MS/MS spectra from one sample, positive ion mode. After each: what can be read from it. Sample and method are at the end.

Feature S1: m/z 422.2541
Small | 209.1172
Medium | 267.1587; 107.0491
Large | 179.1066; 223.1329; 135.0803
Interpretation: Ion formula C23H36NO6+; adduct and structure open. RT 228 s.
Peak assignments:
107.0491 C7H7O+
135.0803 C9H11O+
179.1066 C11H15O2+
209.1172 C12H17O3+
223.1329 C13H19O3+
267.1587 C15H23O4+

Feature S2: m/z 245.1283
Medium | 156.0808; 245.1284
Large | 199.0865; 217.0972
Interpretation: Ion formula C14H17N2O2+; adduct and structure open. RT 243 s.
Peak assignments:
156.0808 C11H10N+ (C3H7NO2 lost)
199.0865 C12H11N2O+ (C2H6O lost)
217.0972 C12H13N2O2+ (C2H4 lost)
245.1284 C14H17N2O2+ (precursor)

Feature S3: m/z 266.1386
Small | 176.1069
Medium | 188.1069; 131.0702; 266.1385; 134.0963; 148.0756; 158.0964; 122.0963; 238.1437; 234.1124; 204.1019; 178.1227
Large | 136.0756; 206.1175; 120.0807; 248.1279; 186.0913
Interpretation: Ion formula C14H20NO4+; adduct and structure open. RT 199 s.
Peak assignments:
120.0807 C8H10N+
122.0963 C8H12N+
131.0702 C6H11O3+
134.0963 C9H12N+
136.0756 C8H10NO+
148.0756 C9H10NO+
158.0964 C11H12N+
176.1069 C11H14NO+ (C3H6O3 lost)
178.1227 C11H16NO+ (C3H4O3 lost)
186.0913 C12H12NO+ (C2H8O3 lost)
188.1069 C12H14NO+ (C2H6O3 lost)
204.1019 C12H14NO2+ (C2H6O2 lost)
206.1175 C12H16NO2+ (C2H4O2 lost)
234.1124 C13H16NO3+ (CH4O lost)
238.1437 C13H20NO3+ (CO lost)
248.1279 C14H18NO3+ (H2O lost)
266.1385 C14H20NO4+ (precursor)

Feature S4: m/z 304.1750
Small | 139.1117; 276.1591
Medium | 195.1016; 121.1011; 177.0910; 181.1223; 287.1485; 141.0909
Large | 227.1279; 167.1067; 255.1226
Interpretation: Ion C14H26NO6+, likely [M+NH4]+ of C14H22O6; structure open. RT 221 s.
Peak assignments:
121.1011 C9H13+
139.1117 C9H15O+
141.0909 C8H13O2+
167.1067 C10H15O2+
177.0910 C11H13O2+
181.1223 C11H17O2+
195.1016 C11H15O3+
227.1279 C12H19O4+ (C2H7NO2 lost)
255.1226 C13H19O5+ (CH7NO lost)
287.1485 C14H23O6+ (NH3 lost)

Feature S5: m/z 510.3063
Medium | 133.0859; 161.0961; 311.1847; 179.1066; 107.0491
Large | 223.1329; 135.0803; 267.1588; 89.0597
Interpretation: Ion formula C27H44NO8+; adduct and structure open. RT 233 s.
Peak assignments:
107.0491 C7H7O+
135.0803 C9H11O+
161.0961 C11H13O+
179.1066 C11H15O2+
223.1329 C13H19O3+
267.1588 C15H23O4+
311.1847 C17H27O5+

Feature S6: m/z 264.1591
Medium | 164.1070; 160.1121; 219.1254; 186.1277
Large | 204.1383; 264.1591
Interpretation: Ion formula C15H22NO3+; adduct and structure open. RT 208 s.
Peak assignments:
160.1121 C11H14N+
164.1070 C10H14NO+
186.1277 C13H16N+ (C2H6O3 lost)
204.1383 C13H18NO+ (C2H4O2 lost)
264.1591 C15H22NO3+ (precursor)

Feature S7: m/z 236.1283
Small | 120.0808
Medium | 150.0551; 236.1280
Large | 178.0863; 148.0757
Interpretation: Ion C13H18NO3+, likely [M+H]+ of C13H17NO3; structure open. RT 217 s.
Peak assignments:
120.0808 C8H10N+
148.0757 C9H10NO+ (C4H8O2 lost)
150.0551 C8H8NO2+ (C5H10O lost)
178.0863 C10H12NO2+ (C3H6O lost)
236.1280 C13H18NO3+ (precursor)

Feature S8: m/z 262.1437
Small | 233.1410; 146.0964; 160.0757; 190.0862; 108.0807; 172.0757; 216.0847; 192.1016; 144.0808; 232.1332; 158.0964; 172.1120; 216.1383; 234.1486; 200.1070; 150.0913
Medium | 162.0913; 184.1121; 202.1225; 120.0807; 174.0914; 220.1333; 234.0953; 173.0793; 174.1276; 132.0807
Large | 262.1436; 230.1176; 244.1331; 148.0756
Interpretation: Ion formula C15H20NO3+; adduct and structure open. RT 203 s.
Peak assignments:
108.0807 C7H10N+
120.0807 C8H10N+
132.0807 C9H10N+
144.0808 C10H10N+
146.0964 C10H12N+
148.0756 C9H10NO+
150.0913 C9H12NO+
158.0964 C11H12N+
160.0757 C10H10NO+
162.0913 C10H12NO+
172.0757 C11H10NO+ (C4H10O2 lost)
172.1120 C12H14N+ (C3H6O3 lost)
174.0914 C11H12NO+ (C4H8O2 lost)
174.1276 C12H16N+ (C3H4O3 lost)
184.1121 C13H14N+ (C2H6O3 lost)
190.0862 C11H12NO2+ (C4H8O lost)
192.1016 C11H14NO2+ (C4H6O lost)
200.1070 C13H14NO+ (C2H6O2 lost)
202.1225 C13H16NO+ (C2H4O2 lost)
216.1383 C14H18NO+ (CH2O2 lost)
220.1333 C13H18NO2+ (C2H2O lost)
230.1176 C14H16NO2+ (CH4O lost)
232.1332 C14H18NO2+ (CH2O lost)
233.1410 C14H19NO2+•
234.1486 C14H20NO2+ (CO lost)
244.1331 C15H18NO2+ (H2O lost)
262.1436 C15H20NO3+ (precursor)

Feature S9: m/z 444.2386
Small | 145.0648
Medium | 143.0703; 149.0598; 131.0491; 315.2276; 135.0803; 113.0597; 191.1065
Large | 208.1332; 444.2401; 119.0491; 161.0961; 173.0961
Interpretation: Ion formula C25H34NO6+; adduct and structure open. RT 219 s.
Peak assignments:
113.0597 C6H9O2+
119.0491 C8H7O+
131.0491 C9H7O+
135.0803 C9H11O+
143.0703 C7H11O3+
145.0648 C10H9O+
149.0598 C9H9O2+
161.0961 C11H13O+
173.0961 C12H13O+
191.1065 C12H15O2+
208.1332 C12H18NO2+
444.2401 C25H34NO6+ (precursor)

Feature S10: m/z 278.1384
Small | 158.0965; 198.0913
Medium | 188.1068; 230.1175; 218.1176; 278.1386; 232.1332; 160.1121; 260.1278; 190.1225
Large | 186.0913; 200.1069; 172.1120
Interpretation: Ion C15H20NO4+, likely [M+H]+ of C15H19NO4; structure open. RT 192 s.
Peak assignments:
158.0965 C11H12N+
160.1121 C11H14N+
172.1120 C12H14N+
186.0913 C12H12NO+ (C3H8O3 lost)
188.1068 C12H14NO+ (C3H6O3 lost)
190.1225 C12H16NO+ (C3H4O3 lost)
198.0913 C13H12NO+ (C2H8O3 lost)
200.1069 C13H14NO+ (C2H6O3 lost)
218.1176 C13H16NO2+ (C2H4O2 lost)
230.1175 C14H16NO2+ (CH4O2 lost)
232.1332 C14H18NO2+ (CH2O2 lost)
260.1278 C15H18NO3+ (H2O lost)
278.1386 C15H20NO4+ (precursor)

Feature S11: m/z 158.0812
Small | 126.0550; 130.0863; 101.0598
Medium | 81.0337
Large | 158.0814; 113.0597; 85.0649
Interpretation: Ion formula C7H12NO3+; adduct and structure open. RT 243 s.
Peak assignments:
81.0337 C5H5O+ (C2H7NO2 lost)
85.0649 C5H9O+ (C2H3NO2 lost)
101.0598 C5H9O2+ (C2H3NO lost)
113.0597 C6H9O2+ (CH3NO lost)
126.0550 C6H8NO2+ (CH4O lost)
130.0863 C6H12NO2+ (CO lost)
158.0814 C7H12NO3+ (precursor)

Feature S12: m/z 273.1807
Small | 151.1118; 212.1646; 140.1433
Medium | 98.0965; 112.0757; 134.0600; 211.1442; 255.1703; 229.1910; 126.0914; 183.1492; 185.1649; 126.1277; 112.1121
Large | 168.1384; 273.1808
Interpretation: Ion C13H25N2O4+, likely [M+H]+ of C13H24N2O4; structure open. RT 224 s.
Peak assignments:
98.0965 C6H12N+
112.0757 C6H10NO+
112.1121 C7H14N+
126.0914 C7H12NO+
126.1277 C8H16N+
134.0600 C8H8NO+
140.1433 C9H18N+
151.1118 C10H15O+
168.1384 C10H18NO+
183.1492 C10H19N2O+ (C3H6O3 lost)
185.1649 C10H21N2O+ (C3H4O3 lost)
211.1442 C11H19N2O2+ (C2H6O2 lost)
212.1646 C12H22NO2+ (CH3NO2 lost)
229.1910 C12H25N2O2+ (CO2 lost)
255.1703 C13H23N2O3+ (H2O lost)
273.1808 C13H25N2O4+ (precursor)

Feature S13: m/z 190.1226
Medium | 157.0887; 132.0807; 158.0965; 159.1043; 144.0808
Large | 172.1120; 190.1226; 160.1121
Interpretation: Ion formula C12H16NO+; adduct and structure open. RT 183 s.
Peak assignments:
132.0807 C9H10N+ (C3H6O lost)
144.0808 C10H10N+ (C2H6O lost)
157.0887 C11H11N+•
158.0965 C11H12N+ (CH4O lost)
159.1043 C11H13N+•
160.1121 C11H14N+ (CH2O lost)
172.1120 C12H14N+ (H2O lost)
190.1226 C12H16NO+ (precursor)

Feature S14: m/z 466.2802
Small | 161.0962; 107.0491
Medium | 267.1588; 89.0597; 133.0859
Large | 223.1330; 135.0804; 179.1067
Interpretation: Ion formula C25H40NO7+; adduct and structure open. Likely class: Benzene and substituted derivatives. RT 231 s.
Peak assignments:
107.0491 C7H7O+
135.0804 C9H11O+
161.0962 C11H13O+
179.1067 C11H15O2+
223.1330 C13H19O3+
267.1588 C15H23O4+

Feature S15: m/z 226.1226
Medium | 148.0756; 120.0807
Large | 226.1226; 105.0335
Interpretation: Ion C15H16NO+, likely [M+H]+ of C15H15NO; structure open. RT 241 s.
Possible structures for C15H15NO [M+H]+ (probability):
[4-(dimethylamino)phenyl]-phenylmethanone, CN(C)c1ccc(C(=O)c2ccccc2)cc1, p=0.26
N-(3,4-dimethylphenyl)benzamide, Cc1ccc(NC(=O)c2ccccc2)cc1C, p=0.09
(4-amino-3-ethylphenyl)-phenylmethanone, CCc1cc(C(=O)c2ccccc2)ccc1N, p=0.06
N-(2,6-dimethylphenyl)benzamide, Cc1cccc(C)c1NC(=O)c1ccccc1, p=0.06
N-(2,3-dimethylphenyl)benzamide, Cc1cccc(NC(=O)c2ccccc2)c1C, p=0.05
none of these, p=0.48
Peak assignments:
105.0335 C7H5O+
120.0807 C8H10N+
148.0756 C9H10NO+ (C6H6 lost)
226.1226 C15H16NO+ (precursor)

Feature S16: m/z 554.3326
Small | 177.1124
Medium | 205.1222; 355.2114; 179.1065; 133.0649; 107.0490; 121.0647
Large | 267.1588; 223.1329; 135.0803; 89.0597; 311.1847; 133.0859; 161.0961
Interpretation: Ion C29H48NO9+, likely [M+NH4]+ of C29H44O9; structure open. RT 234 s.
Possible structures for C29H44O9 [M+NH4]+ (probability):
CC(C)(c1ccc(OCCOCCOCCO)cc1)c1ccc(OCCOCCOCCOCCO)cc1 (in silico), p=0.16
CC(C)(c1ccc(OCCOCCOCCO)cc1)c1ccc(OCCOCCOCCO)c(CCO)c1, p=0.06
none of these, p=0.78
Peak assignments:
89.0597 C4H9O2+
107.0490 C7H7O+
121.0647 C8H9O+
133.0649 C9H9O+
133.0859 C6H13O3+
135.0803 C9H11O+
161.0961 C11H13O+
177.1124 C8H17O4+
179.1065 C11H15O2+
205.1222 C13H17O2+
223.1329 C13H19O3+
267.1588 C15H23O4+
311.1847 C17H27O5+
355.2114 C19H31O6+

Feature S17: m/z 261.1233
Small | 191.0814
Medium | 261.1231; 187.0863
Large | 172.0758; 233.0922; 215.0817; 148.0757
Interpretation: Ion formula C14H17N2O3+; adduct and structure open. RT 203 s.
Peak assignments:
148.0757 C9H10NO+
172.0758 C11H10NO+ (C3H7NO2 lost)
187.0863 C11H11N2O+ (C3H6O2 lost)
191.0814 C10H11N2O2+ (C4H6O lost)
215.0817 C12H11N2O2+ (C2H6O lost)
233.0922 C12H13N2O3+ (C2H4 lost)
261.1231 C14H17N2O3+ (precursor)

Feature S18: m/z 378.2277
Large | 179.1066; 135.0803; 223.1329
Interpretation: Ion formula C21H32NO5+; adduct and structure open. Likely class: Benzene and substituted derivatives. RT 225 s.
Peak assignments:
135.0803 C9H11O+
179.1066 C11H15O2+
223.1329 C13H19O3+

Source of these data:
Organism or sample type: Homo sapiens
Instrument: Q Exactive
Sample: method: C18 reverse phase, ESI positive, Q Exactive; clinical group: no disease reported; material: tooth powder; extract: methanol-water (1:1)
Project: phase2 1000 teeth
Tags: Teeth, Stains
